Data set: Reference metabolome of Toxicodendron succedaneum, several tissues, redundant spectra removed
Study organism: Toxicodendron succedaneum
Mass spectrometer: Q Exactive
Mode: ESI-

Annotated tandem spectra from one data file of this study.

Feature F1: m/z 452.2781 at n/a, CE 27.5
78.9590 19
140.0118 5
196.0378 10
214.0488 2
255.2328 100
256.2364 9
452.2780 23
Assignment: Fragment formulas: 255.2328 C16H31O2-, 196.0378 C5H11NO5P-, 78.9590 O3P-. Lipid: LPE 16:0 (C21H44NO7P, [M-H]-).

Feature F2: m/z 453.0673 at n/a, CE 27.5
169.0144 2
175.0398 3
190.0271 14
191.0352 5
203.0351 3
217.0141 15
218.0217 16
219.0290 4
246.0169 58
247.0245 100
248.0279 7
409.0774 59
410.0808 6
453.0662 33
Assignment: Fragment formulas: 409.0774 C18H17O11-, 247.0245 C12H7O6-, 191.0352 C10H7O4-. Ion C19H17O13-, likely [M-H]- of C19H18O13; structure open.

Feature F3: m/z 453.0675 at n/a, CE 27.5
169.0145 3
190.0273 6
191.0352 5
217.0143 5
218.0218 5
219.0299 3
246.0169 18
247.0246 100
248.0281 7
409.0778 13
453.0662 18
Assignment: Fragment formulas: 409.0778 C18H17O11-, 247.0246 C12H7O6-, 191.0352 C10H7O4-. Ion C19H17O13-, likely [M-H]- of C19H18O13; structure open.

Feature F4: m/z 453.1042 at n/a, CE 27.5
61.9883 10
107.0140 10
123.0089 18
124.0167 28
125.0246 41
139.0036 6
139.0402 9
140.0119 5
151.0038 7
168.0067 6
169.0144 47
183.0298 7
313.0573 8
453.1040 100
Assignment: Peaks explained: 169.0144 C7H5O5-, 125.0246 C6H5O3-. Composition C20H21O12-; not identified further. Likely class: Organooxygen compounds.

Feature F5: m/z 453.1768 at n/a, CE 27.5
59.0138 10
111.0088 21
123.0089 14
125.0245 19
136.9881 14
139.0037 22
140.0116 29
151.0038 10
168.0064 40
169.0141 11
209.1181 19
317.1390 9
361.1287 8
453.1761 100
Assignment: Fragments: 209.1181 C12H17O3-, 125.0245 C6H5O3-, 111.0088 C5H3O3-. Ion C22H29O10-, likely [M-H]- of C22H30O10; structure open.

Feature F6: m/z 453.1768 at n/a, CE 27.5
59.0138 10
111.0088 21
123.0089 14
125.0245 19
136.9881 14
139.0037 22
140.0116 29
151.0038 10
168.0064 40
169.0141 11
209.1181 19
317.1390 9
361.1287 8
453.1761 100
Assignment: Main product ions: 209.1181 C12H17O3-, 111.0088 C5H3O3-. Ion C22H29O10-, likely [M-H]- of C22H30O10; structure open.

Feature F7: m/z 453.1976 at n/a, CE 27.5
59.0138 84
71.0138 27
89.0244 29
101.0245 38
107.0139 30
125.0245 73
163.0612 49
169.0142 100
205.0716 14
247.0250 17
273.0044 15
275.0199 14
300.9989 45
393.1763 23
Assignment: Fragment formulas: 169.0142 C7H5O5-, 125.0245 C6H5O3-, 59.0138 C2H3O2-. Composition C19H33O12-; not identified further.

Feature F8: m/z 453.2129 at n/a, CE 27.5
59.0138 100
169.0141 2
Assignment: Tentative composition C23H33O9-.

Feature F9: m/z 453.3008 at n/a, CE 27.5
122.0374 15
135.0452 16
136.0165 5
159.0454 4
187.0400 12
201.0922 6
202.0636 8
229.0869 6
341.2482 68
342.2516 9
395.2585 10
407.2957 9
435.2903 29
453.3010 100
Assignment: Peaks explained: 435.2903 C29H39O3-, 341.2482 C23H33O2-, 187.0400 C11H7O3-, 135.0452 C8H7O2-. Composition C29H41O4-; not identified further.

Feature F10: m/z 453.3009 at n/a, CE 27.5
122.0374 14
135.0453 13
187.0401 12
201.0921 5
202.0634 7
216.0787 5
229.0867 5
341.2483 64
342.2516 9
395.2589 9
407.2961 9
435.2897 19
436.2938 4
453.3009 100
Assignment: Main product ions: 435.2897 C29H39O3-, 341.2483 C23H33O2-, 187.0401 C11H7O3-, 135.0453 C8H7O2-. Composition C29H41O4-; not identified further.

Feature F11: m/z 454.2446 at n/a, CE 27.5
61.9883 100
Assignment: Composition C23H36NO8-; not identified further.

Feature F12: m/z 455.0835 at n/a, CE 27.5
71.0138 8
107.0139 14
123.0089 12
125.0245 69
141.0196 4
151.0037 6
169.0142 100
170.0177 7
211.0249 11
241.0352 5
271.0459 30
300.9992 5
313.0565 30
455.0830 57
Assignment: Fragment formulas: 271.0459 C11H11O8-, 169.0142 C7H5O5-, 125.0245 C6H5O3-. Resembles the [M-H]- spectrum of [3,4,5-trihydroxy-6-(3,4,5-trihydroxybenzoyl)oxyoxan-2-yl]methyl 3,4,5-trihydroxybenzoate (O=C(OCC1OC(OC(=O)c2cc(O)c(O)c(O)c2)C(O)C(O)C1O)c1cc(O)c(O)c(O)c1, m/z 483.0780); the precursor differs by -CO. Formula C19H20O13, [M-H]-. The scaffold is a hypothesis.

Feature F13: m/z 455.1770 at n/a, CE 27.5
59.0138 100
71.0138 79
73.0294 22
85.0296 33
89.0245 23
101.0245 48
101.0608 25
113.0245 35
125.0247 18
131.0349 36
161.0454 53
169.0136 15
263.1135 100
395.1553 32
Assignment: Fragment formulas: 263.1135 C11H19O7-, 59.0138 C2H3O2-. Composition C18H31O13-; not identified further.

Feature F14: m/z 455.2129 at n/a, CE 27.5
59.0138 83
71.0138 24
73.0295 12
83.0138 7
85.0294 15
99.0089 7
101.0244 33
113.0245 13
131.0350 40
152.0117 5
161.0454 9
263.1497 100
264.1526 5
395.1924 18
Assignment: Main product ions: 263.1497 C12H23O6-, 59.0138 C2H3O2-. Ion C19H35O12-, likely [M+CH3COO]- of C17H32O10; structure open.

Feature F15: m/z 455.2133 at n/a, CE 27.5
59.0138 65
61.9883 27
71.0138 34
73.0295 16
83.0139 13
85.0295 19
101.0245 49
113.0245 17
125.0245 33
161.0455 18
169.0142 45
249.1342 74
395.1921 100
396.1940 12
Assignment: Fragment formulas: 395.1921 C17H31O10-, 249.1342 C11H21O6-. Composition C19H35O12-; not identified further. Likely class: Fatty Acyls.

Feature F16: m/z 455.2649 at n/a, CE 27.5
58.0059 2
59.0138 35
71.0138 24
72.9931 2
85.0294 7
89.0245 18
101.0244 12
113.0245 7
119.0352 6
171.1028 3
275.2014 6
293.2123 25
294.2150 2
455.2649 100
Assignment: Assigned ions: 293.2123 C18H29O3-, 113.0245 C5H5O3-, 101.0244 C4H5O3-, 89.0245 C3H5O3-, 71.0138 C3H3O2-, 59.0138 C2H3O2-. Ion C24H39O8-, likely [M-H]- of C24H40O8; structure open.

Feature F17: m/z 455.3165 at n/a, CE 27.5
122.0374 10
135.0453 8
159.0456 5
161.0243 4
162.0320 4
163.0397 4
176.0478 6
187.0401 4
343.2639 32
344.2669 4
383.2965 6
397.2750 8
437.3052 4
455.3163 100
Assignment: Composition C29H43O4-; not identified further.

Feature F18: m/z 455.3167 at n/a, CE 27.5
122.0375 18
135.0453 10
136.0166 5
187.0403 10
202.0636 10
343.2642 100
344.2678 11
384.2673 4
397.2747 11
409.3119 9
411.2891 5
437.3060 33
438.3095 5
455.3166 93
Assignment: Composition C29H43O4-; not identified further.

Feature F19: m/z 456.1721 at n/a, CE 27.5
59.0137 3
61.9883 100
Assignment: The ion is best explained as C17H30NO13-.

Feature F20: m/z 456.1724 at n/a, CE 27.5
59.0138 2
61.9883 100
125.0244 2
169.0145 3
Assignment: Formula only (level 4): ion C17H30NO13-; adduct uncertain.

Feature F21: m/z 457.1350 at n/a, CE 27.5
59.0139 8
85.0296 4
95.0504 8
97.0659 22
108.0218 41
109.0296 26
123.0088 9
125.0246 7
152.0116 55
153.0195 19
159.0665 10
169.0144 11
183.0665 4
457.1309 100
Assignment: Not annotated.

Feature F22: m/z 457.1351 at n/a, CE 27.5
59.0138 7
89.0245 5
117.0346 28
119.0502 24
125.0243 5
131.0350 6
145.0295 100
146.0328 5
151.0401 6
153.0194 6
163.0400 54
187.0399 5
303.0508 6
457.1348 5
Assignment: Fragments: 163.0400 C9H7O3-, 145.0295 C9H5O2-, 119.0502 C8H7O-, 117.0346 C8H5O-. Ion C20H25O12-, likely [M-H]- of C20H26O12; structure open. Likely class: Cinnamic acids and derivatives.

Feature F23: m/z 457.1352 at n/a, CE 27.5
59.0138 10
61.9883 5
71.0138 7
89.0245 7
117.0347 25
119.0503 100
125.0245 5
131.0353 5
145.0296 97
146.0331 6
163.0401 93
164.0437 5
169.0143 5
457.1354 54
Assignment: Fragments: 163.0401 C9H7O3-, 145.0296 C9H5O2-, 119.0503 C8H7O-, 117.0347 C8H5O-, 89.0245 C3H5O3-, 59.0138 C2H3O2-. Ion C20H25O12-, likely [M-H]- of C20H26O12; structure open. Likely class: Cinnamic acids and derivatives.

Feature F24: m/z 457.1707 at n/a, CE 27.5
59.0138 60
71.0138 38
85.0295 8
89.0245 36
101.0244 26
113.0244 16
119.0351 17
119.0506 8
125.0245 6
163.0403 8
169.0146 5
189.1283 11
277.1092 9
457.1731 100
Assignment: Peaks explained: 101.0244 C4H5O3-, 89.0245 C3H5O3-, 71.0138 C3H3O2-, 59.0138 C2H3O2-. Ion C21H29O11-, likely [M-H]- of C21H30O11; structure open.

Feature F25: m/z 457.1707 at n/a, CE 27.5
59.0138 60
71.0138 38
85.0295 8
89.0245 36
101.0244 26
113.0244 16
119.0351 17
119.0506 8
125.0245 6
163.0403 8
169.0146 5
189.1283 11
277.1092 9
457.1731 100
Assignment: Assigned ions: 89.0245 C3H5O3-, 71.0138 C3H3O2-, 59.0138 C2H3O2-. Ion C21H29O11-, likely [M-H]- of C21H30O11; structure open.

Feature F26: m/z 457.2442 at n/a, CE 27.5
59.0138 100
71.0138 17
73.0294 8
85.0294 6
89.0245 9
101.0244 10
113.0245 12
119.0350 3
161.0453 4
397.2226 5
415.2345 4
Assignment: Main product ions: 113.0245 C5H5O3-, 101.0244 C4H5O3-, 71.0138 C3H3O2-, 59.0138 C2H3O2-. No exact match. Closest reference: a known compound, CC1=CC2C(CC1OC1OC(CO)C(O)C(O)C1O)C(C)CC(=O)C2C(C)C ([M+HCOO]- 443.2287), shifted by +14.0157 (+CH2). That gives C22H36O7 ([M+HCOO]-). Most simply one more CH2 (methylated form or homolog), position undetermined.

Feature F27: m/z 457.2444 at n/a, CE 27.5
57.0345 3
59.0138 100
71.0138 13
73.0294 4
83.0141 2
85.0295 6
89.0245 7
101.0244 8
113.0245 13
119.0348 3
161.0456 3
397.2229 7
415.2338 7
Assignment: Assigned ions: 113.0245 C5H5O3-, 101.0244 C4H5O3-, 71.0138 C3H3O2-, 59.0138 C2H3O2-. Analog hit: a known compound | CC1=CC2C(CC1OC1OC(CO)C(O)C(O)C1O)C(C)CC(=O)C2C(C)C | [M+HCOO]- | delta +14.0157 | +CH2. Likely C22H36O7, observed as [M+HCOO]-. Probably one more CH2 (methylated form or homolog); the site is not known.

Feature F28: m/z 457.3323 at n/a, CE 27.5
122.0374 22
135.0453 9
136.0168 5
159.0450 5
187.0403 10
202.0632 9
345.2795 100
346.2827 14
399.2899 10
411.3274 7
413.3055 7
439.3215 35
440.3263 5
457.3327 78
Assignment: Assigned ions: 439.3215 C29H43O3-, 399.2899 C26H39O3-, 345.2795 C23H37O2-, 187.0403 C11H7O3-. Composition C29H45O4-; not identified further.

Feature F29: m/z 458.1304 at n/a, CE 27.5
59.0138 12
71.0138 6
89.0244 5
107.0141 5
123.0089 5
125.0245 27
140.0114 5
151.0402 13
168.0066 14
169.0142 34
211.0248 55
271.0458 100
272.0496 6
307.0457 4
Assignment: Assigned ions: 271.0458 C11H11O8-, 211.0248 C9H7O6-, 169.0142 C7H5O5-. Tentative composition C19H24NO12-.

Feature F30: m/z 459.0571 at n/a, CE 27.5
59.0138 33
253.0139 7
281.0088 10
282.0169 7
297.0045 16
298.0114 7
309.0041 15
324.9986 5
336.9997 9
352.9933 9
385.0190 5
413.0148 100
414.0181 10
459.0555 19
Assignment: Tentative composition C21H15O12-.
